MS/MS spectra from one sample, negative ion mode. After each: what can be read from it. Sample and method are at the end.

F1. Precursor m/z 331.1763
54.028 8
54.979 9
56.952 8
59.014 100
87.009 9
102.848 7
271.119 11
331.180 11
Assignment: The ion is C16H27O7-. RT 497 s. Energy setting: 30.
Fragment ions: 331.180 = C16H27O7- precursor; 271.119 = C13H19O6- (C3H8O lost); 87.009 = C3H3O3-; 59.014 = C2H3O2-

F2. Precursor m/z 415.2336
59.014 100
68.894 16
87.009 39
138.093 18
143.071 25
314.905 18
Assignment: The ion is C21H35O8-. RT 497 s. Energy setting: 30.
Fragment ions: 143.071 = C7H11O3-; 87.009 = C3H3O3-; 59.014 = C2H3O2-

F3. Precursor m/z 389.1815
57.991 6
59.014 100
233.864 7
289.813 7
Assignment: The ion is C18H29O9-. RT 493 s. Energy setting: 30.
Fragment ions: 59.014 = C2H3O2-

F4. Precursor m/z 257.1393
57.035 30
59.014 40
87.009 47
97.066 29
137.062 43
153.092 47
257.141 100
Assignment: The ion is C13H21O5-. RT 493 s. Energy setting: 30.
Fragment ions: 257.141 = C13H21O5- precursor; 153.092 = C9H13O2-; 137.062 = C8H9O2-; 97.066 = C6H9O-; 87.009 = C3H3O3-; 59.014 = C2H3O2-; 57.035 = C3H5O-

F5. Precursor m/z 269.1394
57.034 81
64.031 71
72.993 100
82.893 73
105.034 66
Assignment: The ion is C14H21O5-. RT 498 s. Energy setting: 30.
Fragment ions: 105.034 = C7H5O-; 72.993 = C2HO3-; 64.031 = C5H4-•; 57.034 = C3H5O-

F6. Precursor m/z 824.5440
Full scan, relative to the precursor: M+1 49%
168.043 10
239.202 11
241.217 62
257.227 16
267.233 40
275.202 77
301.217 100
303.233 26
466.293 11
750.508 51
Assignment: Level 3: PC 35:5 | C43H76NO8P | [M+CH3COO]-. RT 493 s. Energy setting: 30.
Fragment ions: 750.508 = C42H73NO8P- (C3H6O2 lost); 466.293 = C22H45NO7P-; 303.233 = C20H31O2-; 301.217 = C20H29O2-; 275.202 = C18H27O2-; 267.233 = C17H31O2-; 257.227 = C19H29-; 241.217 = C15H29O2-; 239.202 = C15H27O2-; 168.043 = C4H11NO4P-

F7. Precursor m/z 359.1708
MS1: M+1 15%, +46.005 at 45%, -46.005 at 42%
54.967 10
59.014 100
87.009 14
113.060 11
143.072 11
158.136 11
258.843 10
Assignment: The ion is C17H27O8-. RT 495 s. Energy setting: 30.
Fragment ions: 143.072 = C7H11O3-; 113.060 = C6H9O2-; 87.009 = C3H3O3-; 59.014 = C2H3O2-

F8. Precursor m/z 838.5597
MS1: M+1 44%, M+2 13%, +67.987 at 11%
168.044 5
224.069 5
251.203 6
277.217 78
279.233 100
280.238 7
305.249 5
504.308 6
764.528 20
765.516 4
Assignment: Head-group and chain ions give phosphatidylcholine: PC 18:2_18:3, C44H78NO8P, [M+CH3COO]-. Chain lengths come from the fragments; sn-positions and double-bond positions are open. RT 493 s. Energy setting: 30.
Fragment ions: 305.249 = C20H33O2-; 279.233 = C18H31O2-; 277.217 = C18H29O2-; 224.069 = C7H15NO5P-; 168.044 = C4H11NO4P-

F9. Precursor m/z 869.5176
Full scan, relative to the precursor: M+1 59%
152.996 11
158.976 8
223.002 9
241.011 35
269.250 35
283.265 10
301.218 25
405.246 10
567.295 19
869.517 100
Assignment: Level 3: PI 17:0_20:5 | C46H79O13P | [M-H]-. RT 499 s. Energy setting: 30.
Fragment ions: 869.517 = C46H78O13P- precursor; 567.295 = C26H48O11P-; 301.218 = C20H29O2-; 223.002 = C6H8O7P-; 152.996 = C3H6O5P-

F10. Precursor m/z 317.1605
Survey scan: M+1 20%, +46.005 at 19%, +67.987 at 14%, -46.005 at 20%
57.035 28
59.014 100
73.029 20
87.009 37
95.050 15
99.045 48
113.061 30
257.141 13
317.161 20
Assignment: The ion is C15H25O7-. RT 499 s. Energy setting: 30.
Fragment ions: 317.161 = C15H25O7- precursor; 113.061 = C6H9O2-; 99.045 = C5H7O2-; 95.050 = C6H7O-; 87.009 = C3H3O3-; 73.029 = C3H5O2-; 59.014 = C2H3O2-; 57.035 = C3H5O-

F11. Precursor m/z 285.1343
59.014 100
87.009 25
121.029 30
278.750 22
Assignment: The ion is C14H21O6-. Possibly formed in the source. RT 495 s. Energy setting: 30.
Fragment ions: 121.029 = C7H5O2-; 87.009 = C3H3O3-; 59.014 = C2H3O2-

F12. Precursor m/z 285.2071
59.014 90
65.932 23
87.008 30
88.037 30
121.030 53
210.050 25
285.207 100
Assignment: The ion is C16H29O4-. RT 497 s. Energy setting: 30.
Fragment ions: 285.207 = C16H29O4- precursor; 121.030 = C7H5O2-; 87.008 = C3H3O3-; 59.014 = C2H3O2-

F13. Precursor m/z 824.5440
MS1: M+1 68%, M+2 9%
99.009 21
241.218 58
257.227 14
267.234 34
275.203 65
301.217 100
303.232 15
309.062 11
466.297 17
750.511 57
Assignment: PC 35:5, C43H76NO8P, [M+CH3COO]-; phosphatidylcholine by its class-specific fragments. Only the total of carbons and double bonds is known. RT 499 s. Energy setting: 30.
Fragment ions: 301.217 = C20H29O2-; 267.234 = C17H31O2-; 257.227 = C19H29-; 241.218 = C15H29O2-; 99.009 = C4H3O3-

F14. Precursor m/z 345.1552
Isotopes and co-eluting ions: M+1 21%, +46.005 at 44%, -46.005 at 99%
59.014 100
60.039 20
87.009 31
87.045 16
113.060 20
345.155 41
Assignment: The ion is C16H25O8-. RT 499 s. Energy setting: 30.
Fragment ions: 345.155 = C16H25O8- precursor; 113.060 = C6H9O2-; 87.045 = C4H7O2-; 87.009 = C3H3O3-; 59.014 = C2H3O2-

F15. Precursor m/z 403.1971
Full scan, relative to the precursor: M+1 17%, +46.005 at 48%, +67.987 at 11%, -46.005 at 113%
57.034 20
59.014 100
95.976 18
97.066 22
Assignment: The ion is C19H31O9-. RT 496 s. Energy setting: 30.
Fragment ions: 97.066 = C6H9O-; 59.014 = C2H3O2-; 57.034 = C3H5O-

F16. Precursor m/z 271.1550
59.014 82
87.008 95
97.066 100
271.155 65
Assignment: The ion is C14H23O5-. RT 494 s. Energy setting: 30.
Fragment ions: 271.155 = C14H23O5- precursor; 97.066 = C6H9O-; 87.008 = C3H3O3-; 59.014 = C2H3O2-

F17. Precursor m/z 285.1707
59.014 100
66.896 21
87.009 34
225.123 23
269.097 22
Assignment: The ion is C15H25O5-. RT 492 s. Energy setting: 30.
Fragment ions: 87.009 = C3H3O3-; 59.014 = C2H3O2-

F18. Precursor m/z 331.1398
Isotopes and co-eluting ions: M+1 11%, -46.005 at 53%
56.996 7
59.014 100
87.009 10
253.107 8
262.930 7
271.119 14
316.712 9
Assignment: The ion is C15H23O8-. RT 495 s. Energy setting: 30.
Fragment ions: 271.119 = C13H19O6- (C2H4O2 lost); 253.107 = C13H17O5- (C2H6O3 lost); 87.009 = C3H3O3-; 59.014 = C2H3O2-

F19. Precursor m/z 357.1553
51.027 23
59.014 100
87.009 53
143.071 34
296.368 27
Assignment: The ion is C17H25O8-. RT 494 s. Energy setting: 30.
Fragment ions: 143.071 = C7H11O3-; 87.009 = C3H3O3-; 59.014 = C2H3O2-

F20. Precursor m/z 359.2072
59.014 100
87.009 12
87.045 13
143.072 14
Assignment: The ion is C18H31O7-. RT 497 s. Energy setting: 30.
Fragment ions: 143.072 = C7H11O3-; 87.045 = C4H7O2-; 87.009 = C3H3O3-; 59.014 = C2H3O2-

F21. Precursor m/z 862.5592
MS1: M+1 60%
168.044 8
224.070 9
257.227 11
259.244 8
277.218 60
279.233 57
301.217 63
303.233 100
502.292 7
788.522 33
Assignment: phosphatidylcholine; PC 38:7; C46H78NO8P; [M+CH3COO]-. Only the total of carbons and double bonds is known. RT 495 s. Energy setting: 30.
Fragment ions: 788.522 = C45H75NO8P- (C3H6O2 lost); 303.233 = C20H31O2-; 301.217 = C20H29O2-; 279.233 = C18H31O2-; 277.218 = C18H29O2-; 257.227 = C19H29-; 168.044 = C4H11NO4P-

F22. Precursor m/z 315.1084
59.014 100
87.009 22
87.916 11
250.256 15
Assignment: The ion is C14H19O8-. RT 494 s. Energy setting: 30.
Fragment ions: 87.009 = C3H3O3-; 59.014 = C2H3O2-

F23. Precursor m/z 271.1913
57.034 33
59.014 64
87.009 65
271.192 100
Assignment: The ion is C15H27O4-. RT 492 s. Energy setting: 30.
Fragment ions: 271.192 = C15H27O4- precursor; 87.009 = C3H3O3-; 59.014 = C2H3O2-; 57.034 = C3H5O-

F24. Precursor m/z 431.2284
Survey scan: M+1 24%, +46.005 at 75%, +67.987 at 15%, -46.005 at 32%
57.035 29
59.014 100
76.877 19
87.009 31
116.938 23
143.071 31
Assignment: Tentative composition C21H35O9-. RT 495 s. Energy setting: 30.
Fragment ions: 143.071 = C7H11O3-; 87.009 = C3H3O3-; 59.014 = C2H3O2-; 57.035 = C3H5O-

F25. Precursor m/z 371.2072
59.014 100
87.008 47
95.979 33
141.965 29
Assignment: The ion is C19H31O7-. RT 495 s. Energy setting: 30.
Fragment ions: 87.008 = C3H3O3-; 59.014 = C2H3O2-

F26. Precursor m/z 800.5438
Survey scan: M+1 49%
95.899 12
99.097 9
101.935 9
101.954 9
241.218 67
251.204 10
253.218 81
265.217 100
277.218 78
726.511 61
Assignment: [M+CH3COO]- of PC 33:3, C41H76NO8P (rule-based lipid annotation). RT 494 s. Energy setting: 30.
Fragment ions: 277.218 = C18H29O2-; 265.217 = C17H29O2-; 253.218 = C16H29O2-; 241.218 = C15H29O2-

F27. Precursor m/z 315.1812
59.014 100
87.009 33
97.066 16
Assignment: The ion is C16H27O6-. RT 495 s. Energy setting: 30.
Fragment ions: 97.066 = C6H9O-; 87.009 = C3H3O3-; 59.014 = C2H3O2-

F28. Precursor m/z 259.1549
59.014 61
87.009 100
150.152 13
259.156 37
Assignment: The ion is C13H23O5-. RT 496 s. Energy setting: 30.
Fragment ions: 259.156 = C13H23O5- precursor; 87.009 = C3H3O3-; 59.014 = C2H3O2-

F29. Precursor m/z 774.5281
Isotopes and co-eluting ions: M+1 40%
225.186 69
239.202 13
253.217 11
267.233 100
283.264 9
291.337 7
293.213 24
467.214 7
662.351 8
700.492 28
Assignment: Head-group and chain ions give phosphatidylcholine: PC 14:1_17:1, C39H74NO8P, [M+CH3COO]-. RT 493 s. Energy setting: 30.
Fragment ions: 700.492 = C38H71NO8P- (C3H6O2 lost); 283.264 = C18H35O2-; 267.233 = C17H31O2-; 253.217 = C16H29O2-; 239.202 = C15H27O2-; 225.186 = C14H25O2-

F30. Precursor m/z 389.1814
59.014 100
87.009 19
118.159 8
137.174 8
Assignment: The ion is C18H29O9-. RT 499 s. Energy setting: 30.
Fragment ions: 87.009 = C3H3O3-; 59.014 = C2H3O2-

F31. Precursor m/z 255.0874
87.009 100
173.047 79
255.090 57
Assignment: The ion is C12H15O6-. RT 498 s. Energy setting: 30.
Fragment ions: 255.090 = C12H15O6- precursor; 87.009 = C3H3O3-

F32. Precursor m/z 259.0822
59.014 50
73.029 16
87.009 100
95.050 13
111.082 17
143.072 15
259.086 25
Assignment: The ion is C11H15O7-. RT 493 s. Energy setting: 30.
Fragment ions: 143.072 = C7H11O3-; 111.082 = C7H11O-; 95.050 = C6H7O-; 87.009 = C3H3O3-; 73.029 = C3H5O2-; 59.014 = C2H3O2-

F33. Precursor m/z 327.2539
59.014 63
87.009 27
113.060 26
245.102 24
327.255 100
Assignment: The ion is C19H35O4-. RT 497 s. Energy setting: 30.
Fragment ions: 327.255 = C19H35O4- precursor; 113.060 = C6H9O2-; 87.009 = C3H3O3-; 59.014 = C2H3O2-

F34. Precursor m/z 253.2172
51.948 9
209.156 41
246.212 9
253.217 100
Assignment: The ion is C16H29O2-. Possibly formed in the source. RT 495 s. Energy setting: 30.
Fragment ions: 253.217 = C16H29O2- precursor; 209.156 = C13H21O2- (C3H8 lost)

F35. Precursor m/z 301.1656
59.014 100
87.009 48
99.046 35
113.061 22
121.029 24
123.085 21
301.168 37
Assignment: The ion is C15H25O6-. RT 492 s. Energy setting: 30.
Fragment ions: 301.168 = C15H25O6- precursor; 121.029 = C7H5O2-; 113.061 = C6H9O2-; 99.046 = C5H7O2-; 87.009 = C3H3O3-; 59.014 = C2H3O2-

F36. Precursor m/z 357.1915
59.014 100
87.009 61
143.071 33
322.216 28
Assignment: The ion is C18H29O7-. RT 498 s. Energy setting: 30.
Fragment ions: 143.071 = C7H11O3-; 87.009 = C3H3O3-; 59.014 = C2H3O2-

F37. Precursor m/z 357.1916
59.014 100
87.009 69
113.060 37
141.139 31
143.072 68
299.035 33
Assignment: The ion is C18H29O7-. RT 492 s. Energy setting: 30.
Fragment ions: 143.072 = C7H11O3-; 113.060 = C6H9O2-; 87.009 = C3H3O3-; 59.014 = C2H3O2-

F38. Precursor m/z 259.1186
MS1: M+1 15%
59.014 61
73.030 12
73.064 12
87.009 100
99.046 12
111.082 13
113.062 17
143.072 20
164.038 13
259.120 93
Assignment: The ion is C12H19O6-. RT 499 s. Energy setting: 30.
Fragment ions: 259.120 = C12H19O6- precursor; 143.072 = C7H11O3-; 111.082 = C7H11O-; 99.046 = C5H7O2-; 87.009 = C3H3O3-; 73.030 = C3H5O2-; 59.014 = C2H3O2-

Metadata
Organism: Caenorhabditis elegans
Mass spectrometer: Thermo Orbitrap ID-X Tribrid
Preparation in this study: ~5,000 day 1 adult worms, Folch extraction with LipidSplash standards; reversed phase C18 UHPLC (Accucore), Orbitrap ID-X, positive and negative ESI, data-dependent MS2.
Medium: NGM plates with OP50, 51 mM NaCl
Time: day 1 adult
Material: whole worms (day 1 adults)
Genotype: osm-8(dr170) mutant
Method: negative mode lipidomics, C18
Study: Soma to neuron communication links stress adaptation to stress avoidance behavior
